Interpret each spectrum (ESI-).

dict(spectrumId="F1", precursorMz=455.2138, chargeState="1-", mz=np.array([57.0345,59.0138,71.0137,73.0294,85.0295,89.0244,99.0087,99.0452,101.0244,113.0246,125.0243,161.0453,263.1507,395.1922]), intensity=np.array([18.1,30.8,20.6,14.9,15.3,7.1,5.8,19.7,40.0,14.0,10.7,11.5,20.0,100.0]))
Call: Composition C19H35O12-; not identified further. (p = 0.98). Collision energy 27.5.

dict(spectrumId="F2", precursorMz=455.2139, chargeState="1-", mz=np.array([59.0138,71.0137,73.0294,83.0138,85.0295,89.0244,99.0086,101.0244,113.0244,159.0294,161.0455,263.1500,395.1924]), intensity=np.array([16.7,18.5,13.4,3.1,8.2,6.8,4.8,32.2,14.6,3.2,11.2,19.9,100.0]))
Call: Composition C19H35O12-; not identified further. (p = 0.98). Collision energy 27.5.

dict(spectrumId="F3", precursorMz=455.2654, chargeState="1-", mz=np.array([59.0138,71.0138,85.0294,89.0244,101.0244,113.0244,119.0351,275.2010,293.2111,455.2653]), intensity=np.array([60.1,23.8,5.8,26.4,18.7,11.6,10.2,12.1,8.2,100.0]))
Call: Fragments: 119.0351 C4H7O4-, 113.0244 C5H5O3-, 101.0244 C4H5O3-, 89.0244 C3H5O3-, 71.0138 C3H3O2-, 59.0138 C2H3O2-. Likely formula C24H40O8 ([M-H]-, ion C24H39O8-). (p = 0.98). Collision energy 27.5.

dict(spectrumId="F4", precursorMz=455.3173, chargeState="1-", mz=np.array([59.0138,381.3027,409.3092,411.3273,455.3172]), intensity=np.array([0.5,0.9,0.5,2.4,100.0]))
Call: Fragment formulas: 411.3273 C28H43O2-, 59.0138 C2H3O2-. Composition C29H43O4-; not identified further. (p = 0.99). Collision energy 27.5.

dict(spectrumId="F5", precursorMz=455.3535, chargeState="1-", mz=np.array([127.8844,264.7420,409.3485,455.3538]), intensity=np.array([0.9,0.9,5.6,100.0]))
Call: Composition C30H47O3-; not identified further. (p = 1.00). Collision energy 27.5.

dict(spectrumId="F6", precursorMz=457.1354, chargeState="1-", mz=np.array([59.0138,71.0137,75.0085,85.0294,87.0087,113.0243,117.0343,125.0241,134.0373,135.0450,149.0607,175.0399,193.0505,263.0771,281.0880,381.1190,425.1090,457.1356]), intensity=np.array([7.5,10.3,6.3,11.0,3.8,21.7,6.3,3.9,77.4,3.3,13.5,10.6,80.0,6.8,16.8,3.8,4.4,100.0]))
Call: Peaks explained: 281.0880 C10H17O9-, 193.0505 C10H9O4-, 113.0243 C5H5O3-. Likely formula C20H26O12 ([M-H]-, ion C20H25O12-). (p = 1.00). Collision energy 27.5.

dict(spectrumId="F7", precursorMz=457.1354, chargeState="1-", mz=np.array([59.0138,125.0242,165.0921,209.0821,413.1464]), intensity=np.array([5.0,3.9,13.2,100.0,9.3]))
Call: Main product ions: 209.0821 C11H13O4-, 165.0921 C10H13O2-. Likely formula C20H26O12 ([M-H]-, ion C20H25O12-). (p = 0.79). Collision energy 27.5.

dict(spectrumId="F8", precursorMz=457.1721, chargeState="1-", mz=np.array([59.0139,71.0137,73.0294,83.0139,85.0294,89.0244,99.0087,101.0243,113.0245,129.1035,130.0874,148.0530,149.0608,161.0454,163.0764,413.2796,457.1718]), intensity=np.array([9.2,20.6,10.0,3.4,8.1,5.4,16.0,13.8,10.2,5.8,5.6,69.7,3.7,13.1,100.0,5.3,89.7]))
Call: Likely formula C21H30O11 ([M-H]-, ion C21H29O11-). (p = 0.99). Collision energy 27.5.
Chance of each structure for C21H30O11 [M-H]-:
  C=CCc1ccc(OC2OC(CO)C(O)C(O)C2OC2OCC(O)(CO)C2O)c(OC)c1 (in silico): 0.16
  2-Methoxy-4-allylphenyl 6-O-apio-furanosyl-glucopyranoside, C=CCc1ccc(OC2OC(COC3OCC(O)(CO)C3O)C(O)C(O)C2O)c(OC)c1: 0.12
  other: 0.72

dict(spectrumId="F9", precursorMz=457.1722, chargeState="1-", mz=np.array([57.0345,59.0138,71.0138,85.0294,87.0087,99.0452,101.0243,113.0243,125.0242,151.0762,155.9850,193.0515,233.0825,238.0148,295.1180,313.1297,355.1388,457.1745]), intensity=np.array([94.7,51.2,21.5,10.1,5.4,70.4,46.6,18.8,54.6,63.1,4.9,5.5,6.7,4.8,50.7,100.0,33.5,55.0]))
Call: Likely formula C21H30O11 ([M-H]-, ion C21H29O11-). (p = 0.99). Collision energy 27.5.
Chance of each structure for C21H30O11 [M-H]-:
  CC(O)(CC(=O)O)CC(=O)OCC1OC(OCCCc2ccc(O)cc2)C(O)C(O)C1O (in silico): 0.19
  other: 0.81

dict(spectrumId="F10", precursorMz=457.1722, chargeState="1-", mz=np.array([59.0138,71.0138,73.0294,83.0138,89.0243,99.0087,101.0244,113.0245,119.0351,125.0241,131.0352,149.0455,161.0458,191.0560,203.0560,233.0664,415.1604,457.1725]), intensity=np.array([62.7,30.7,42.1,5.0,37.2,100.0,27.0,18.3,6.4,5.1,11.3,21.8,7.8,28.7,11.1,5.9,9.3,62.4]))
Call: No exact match. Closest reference: Phenylethanol + Hex-Pen, OCC1(O)COC(OCC2OC(OCCc3ccccc3)C(O)C(O)C2O)C1O ([M-H]- 415.1610), shifted by +42.0106 (+C2H2O). 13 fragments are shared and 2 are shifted. So [M-H]- of C21H30O11. Most simply an acetyl group added, position undetermined. Treat the relationship as a lead only. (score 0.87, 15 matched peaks). Collision energy 27.5.

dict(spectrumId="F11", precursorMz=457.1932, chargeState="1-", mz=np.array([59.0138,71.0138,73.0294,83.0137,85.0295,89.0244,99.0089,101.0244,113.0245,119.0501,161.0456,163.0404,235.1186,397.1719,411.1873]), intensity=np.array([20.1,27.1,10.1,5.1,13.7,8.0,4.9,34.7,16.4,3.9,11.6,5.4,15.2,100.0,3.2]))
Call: Peaks explained: 397.1719 C16H29O11-, 101.0244 C4H5O3-, 71.0138 C3H3O2-. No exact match. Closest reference: Trehalose, OCC1OC(OC2OC(CO)C(O)C(O)C2O)C(O)C(O)C1O ([M+CH3COO]- 401.1301), shifted by +56.0626 (+C4H8). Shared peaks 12, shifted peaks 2. Ion C18H33O13-, neutral C16H30O11. The formula is firmer than the structure. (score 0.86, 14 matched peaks). Collision energy 27.5.

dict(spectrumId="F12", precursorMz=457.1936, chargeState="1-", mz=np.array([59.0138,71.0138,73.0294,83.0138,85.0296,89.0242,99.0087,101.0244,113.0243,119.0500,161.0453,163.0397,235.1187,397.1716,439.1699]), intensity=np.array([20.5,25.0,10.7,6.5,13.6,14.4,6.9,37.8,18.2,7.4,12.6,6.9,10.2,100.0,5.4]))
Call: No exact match. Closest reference: Trehalose, OCC1OC(OC2OC(CO)C(O)C(O)C2O)C(O)C(O)C1O ([M+CH3COO]- 401.1301), shifted by +56.0626 (+C4H8). 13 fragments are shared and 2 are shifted. Formula C16H30O11, [M+CH3COO]-. The formula is firmer than the structure. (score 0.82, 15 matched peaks). Collision energy 27.5.

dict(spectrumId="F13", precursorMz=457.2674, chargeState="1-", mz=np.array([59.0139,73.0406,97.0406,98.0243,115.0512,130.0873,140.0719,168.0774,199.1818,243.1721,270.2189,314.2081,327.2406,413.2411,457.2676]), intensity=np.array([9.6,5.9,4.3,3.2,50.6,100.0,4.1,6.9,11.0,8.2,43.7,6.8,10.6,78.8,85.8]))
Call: Likely formula C21H38N4O7 ([M-H]-, ion C21H37N4O7-). (p = 0.97). Collision energy 27.5.

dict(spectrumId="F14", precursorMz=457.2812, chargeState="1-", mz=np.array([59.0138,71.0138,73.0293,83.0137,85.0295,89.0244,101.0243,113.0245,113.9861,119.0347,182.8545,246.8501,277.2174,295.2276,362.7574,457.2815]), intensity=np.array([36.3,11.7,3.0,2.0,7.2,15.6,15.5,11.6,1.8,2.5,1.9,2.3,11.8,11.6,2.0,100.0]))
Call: Likely formula C24H42O8 ([M-H]-, ion C24H41O8-). (p = 0.98). Collision energy 27.5.

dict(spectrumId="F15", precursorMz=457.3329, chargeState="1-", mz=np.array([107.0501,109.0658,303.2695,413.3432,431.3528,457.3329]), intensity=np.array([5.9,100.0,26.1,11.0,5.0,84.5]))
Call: Fragments: 413.3432 C28H45O2-, 303.2695 C21H35O-, 109.0658 C7H9O-, 107.0501 C7H7O-. Composition C29H45O4-; not identified further. (p = 0.92). Collision energy 27.5.

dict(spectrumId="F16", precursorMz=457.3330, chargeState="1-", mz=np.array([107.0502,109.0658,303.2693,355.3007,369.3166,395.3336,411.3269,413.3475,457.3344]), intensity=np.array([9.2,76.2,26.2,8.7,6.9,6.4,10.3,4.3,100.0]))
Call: Fragments: 411.3269 C28H43O2-, 303.2693 C21H35O-, 109.0658 C7H9O-, 107.0502 C7H7O-. Composition C29H45O4-; not identified further. (p = 0.92). Collision energy 27.5.

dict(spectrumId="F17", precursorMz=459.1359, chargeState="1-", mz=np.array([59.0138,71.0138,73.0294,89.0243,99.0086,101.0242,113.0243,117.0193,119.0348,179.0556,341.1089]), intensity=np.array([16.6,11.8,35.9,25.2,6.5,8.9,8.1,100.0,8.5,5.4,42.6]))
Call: Composition C16H27O15-; not identified further. (p = 0.98). Collision energy 27.5.

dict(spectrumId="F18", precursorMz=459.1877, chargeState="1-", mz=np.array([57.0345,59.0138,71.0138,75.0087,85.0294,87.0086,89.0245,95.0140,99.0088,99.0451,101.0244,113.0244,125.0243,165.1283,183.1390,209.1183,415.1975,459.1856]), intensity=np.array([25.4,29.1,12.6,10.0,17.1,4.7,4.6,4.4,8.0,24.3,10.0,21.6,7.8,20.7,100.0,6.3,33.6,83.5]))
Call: Likely formula C21H32O11 ([M-H]-, ion C21H31O11-). (p = 0.92). Collision energy 27.5.

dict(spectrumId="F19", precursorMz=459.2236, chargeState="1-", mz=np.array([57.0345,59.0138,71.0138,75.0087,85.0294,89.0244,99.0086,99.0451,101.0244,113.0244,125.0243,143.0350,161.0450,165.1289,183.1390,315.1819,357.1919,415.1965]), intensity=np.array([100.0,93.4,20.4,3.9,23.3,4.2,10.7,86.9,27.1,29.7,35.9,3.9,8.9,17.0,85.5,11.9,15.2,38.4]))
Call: Likely formula C22H36O10 ([M-H]-, ion C22H35O10-). (p = 0.96). Collision energy 27.5.
Chance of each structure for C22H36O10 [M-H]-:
  C=CC(C)(CCC=C(C)C)OC1OC(COC(=O)CC(C)(O)CC(=O)O)C(O)C(O)C1O: 0.34
  CC1=CCC(C(C)(C)OC2OC(COC(=O)CC(C)(O)CC(=O)O)C(O)C(O)C2O)CC1 (in silico): 0.07
  other: 0.59

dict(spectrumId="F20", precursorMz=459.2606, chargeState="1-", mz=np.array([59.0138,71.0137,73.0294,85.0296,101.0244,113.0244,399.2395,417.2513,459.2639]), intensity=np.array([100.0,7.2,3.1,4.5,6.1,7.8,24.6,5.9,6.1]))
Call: Composition C23H39O9-; not identified further. (p = 0.93). Collision energy 27.5.

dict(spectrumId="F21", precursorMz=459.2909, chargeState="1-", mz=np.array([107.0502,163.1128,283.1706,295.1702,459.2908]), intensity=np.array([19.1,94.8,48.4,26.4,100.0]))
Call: Fragments: 295.1702 C20H23O2-, 283.1706 C19H23O2-, 163.1128 C11H15O-, 107.0502 C7H7O-. Composition C31H39O3-; not identified further. (p = 1.00). Collision energy 27.5.

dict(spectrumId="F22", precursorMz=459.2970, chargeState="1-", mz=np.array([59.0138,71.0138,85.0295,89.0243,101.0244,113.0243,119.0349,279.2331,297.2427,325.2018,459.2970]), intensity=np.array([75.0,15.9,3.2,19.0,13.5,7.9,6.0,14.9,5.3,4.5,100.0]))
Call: Fragments: 89.0243 C3H5O3-, 71.0138 C3H3O2-, 59.0138 C2H3O2-. Likely formula C24H44O8 ([M-H]-, ion C24H43O8-). (p = 0.91). Collision energy 27.5.
Chance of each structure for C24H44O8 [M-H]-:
  CCCCCCCCC=CCCCCCC(CC(=O)O)OC1OC(CO)C(O)C(O)C1O: 0.07
  CCCCCCC(CC=CCCCCCCCC(=O)O)OC1OC(CO)C(O)C(O)C1O (in silico): 0.06
  CCCCCC=CCC=CCCCCCCCC(=O)OC(O)C(O)C(O)C(O)C(O)CO: 0.05
  CCCCCCCCC=CC(CCCCCCC(=O)O)OC1OC(CO)C(O)C(O)C1O (in silico): 0.03
  other: 0.79

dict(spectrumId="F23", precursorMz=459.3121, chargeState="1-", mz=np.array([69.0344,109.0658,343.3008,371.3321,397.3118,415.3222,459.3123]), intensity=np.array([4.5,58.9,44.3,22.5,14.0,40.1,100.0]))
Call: Likely formula C28H44O5 ([M-H]-, ion C28H43O5-). (p = 0.98). Collision energy 27.5.

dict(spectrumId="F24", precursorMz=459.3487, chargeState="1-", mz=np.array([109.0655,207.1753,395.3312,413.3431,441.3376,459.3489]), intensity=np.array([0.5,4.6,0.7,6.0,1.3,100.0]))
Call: Composition C29H47O4-; not identified further. (p = 1.00). Collision energy 27.5.

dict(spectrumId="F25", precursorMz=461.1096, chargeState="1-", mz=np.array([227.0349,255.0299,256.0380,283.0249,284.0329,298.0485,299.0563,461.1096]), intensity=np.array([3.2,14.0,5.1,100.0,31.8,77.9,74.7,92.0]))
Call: Likely formula C22H22O11 ([M-H]-, ion C22H21O11-). Likely class: Flavonoids. (p = 0.98). Collision energy 27.5.
Chance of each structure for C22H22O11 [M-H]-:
  COc1cc(O)c2c(=O)c(OC3OC(CO)C(O)C(O)C3O)c(-c3ccc(O)cc3)oc2c1: 0.33
  other: 0.67

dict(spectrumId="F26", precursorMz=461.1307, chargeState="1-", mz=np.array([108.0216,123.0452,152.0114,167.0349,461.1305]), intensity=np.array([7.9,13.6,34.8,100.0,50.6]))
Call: Main product ions: 167.0349 C8H7O4-, 123.0452 C7H7O2-. Likely formula C19H26O13 ([M-H]-, ion C19H25O13-). Likely class: Tannins. (p = 0.99). Collision energy 27.5.
Chance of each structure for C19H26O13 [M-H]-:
  COc1cc(C(=O)OC2OC(CO)C(O)C(O)C2OC2OCC(O)(CO)C2O)ccc1O: 0.09
  COc1cc(C(=O)O)ccc1OC1OC(CO)C(O)C(O)C1OC1OCC(O)(CO)C1O (in silico): 0.06
  other: 0.85

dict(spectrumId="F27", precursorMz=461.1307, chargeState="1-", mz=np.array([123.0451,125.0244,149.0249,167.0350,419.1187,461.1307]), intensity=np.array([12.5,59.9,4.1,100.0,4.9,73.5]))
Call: Main product ions: 167.0350 C8H7O4-, 125.0244 C6H5O3-. Composition C19H25O13-; not identified further. Likely class: Organooxygen compounds. (p = 1.00). Collision energy 27.5.

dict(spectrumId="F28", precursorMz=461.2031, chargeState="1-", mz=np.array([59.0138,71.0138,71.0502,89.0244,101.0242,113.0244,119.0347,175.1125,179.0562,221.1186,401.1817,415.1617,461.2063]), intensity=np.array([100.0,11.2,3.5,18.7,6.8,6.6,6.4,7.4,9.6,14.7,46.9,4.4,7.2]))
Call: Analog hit: 8-O-acetylharpagide | CC(=O)OC1(C)CC(O)C2(O)C=COC(OC3OC(CO)C(O)C(O)C3O)C12 | [M-H]- | delta +56.0626 | +C4H8. 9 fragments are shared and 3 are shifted. So [M-H]- of C21H34O11. The link is tentative. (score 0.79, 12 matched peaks). Collision energy 27.5.

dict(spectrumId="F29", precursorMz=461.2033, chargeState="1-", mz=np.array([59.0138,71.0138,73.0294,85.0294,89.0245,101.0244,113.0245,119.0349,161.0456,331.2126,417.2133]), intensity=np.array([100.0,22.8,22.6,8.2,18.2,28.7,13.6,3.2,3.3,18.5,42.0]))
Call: Fragments: 417.2133 C20H33O9-, 59.0138 C2H3O2-. Composition C21H33O11-; not identified further. (p = 1.00). Collision energy 27.5.

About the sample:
Organism listed for the study: Astragalus membranaceus
MS platform: Q Exactive
Title: Reference metabolome of Astragalus membranaceus, several tissues, redundant spectra removed
